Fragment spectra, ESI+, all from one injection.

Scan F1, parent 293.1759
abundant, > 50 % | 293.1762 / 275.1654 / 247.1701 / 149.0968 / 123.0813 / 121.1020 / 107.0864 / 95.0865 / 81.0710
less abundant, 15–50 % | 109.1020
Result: Composition C17H25O4+; not identified further. tR 9.2 min.
Fragment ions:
- 81.0710 C6H9+
- 95.0865 C7H11+
- 107.0864 C8H11+
- 109.1020 C8H13+
- 149.0968 C10H13O+
- 247.1701 C16H23O2+
- 275.1654 C17H23O3+
- 293.1762 C17H25O4+ precursor

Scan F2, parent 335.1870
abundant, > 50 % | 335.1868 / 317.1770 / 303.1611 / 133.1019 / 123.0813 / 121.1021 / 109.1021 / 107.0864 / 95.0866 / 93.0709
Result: Composition C19H27O5+; not identified further. tR 9.2 min.
Fragment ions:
- 93.0709 C7H9+
- 95.0866 C7H11+
- 107.0864 C8H11+
- 109.1021 C8H13+
- 303.1611 C18H23O4+
- 317.1770 C19H25O4+
- 335.1868 C19H27O5+ precursor

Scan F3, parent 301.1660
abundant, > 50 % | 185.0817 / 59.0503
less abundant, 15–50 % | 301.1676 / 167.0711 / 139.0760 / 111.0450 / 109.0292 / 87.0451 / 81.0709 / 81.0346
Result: C15H25O6+; most likely C15H24O6 as [M+H]+. No structure assigned. tR 9.2 min.
Fragment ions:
- 59.0503 C3H7O+
- 81.0346 C5H5O+
- 81.0709 C6H9+
- 87.0451 C4H7O2+
- 109.0292 C6H5O2+
- 111.0450 C6H7O2+
- 139.0760 C8H11O2+
- 167.0711 C9H11O3+
- 185.0817 C9H13O4+
- 301.1676 C15H25O6+ precursor

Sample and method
Listed for the study as a whole: Synechococcus, environmental samples
Acquired on: Q Exactive
Sample: method: Pos mode, MS2
Title: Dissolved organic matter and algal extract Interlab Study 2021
Keywords: Marine water, Phytoplankton
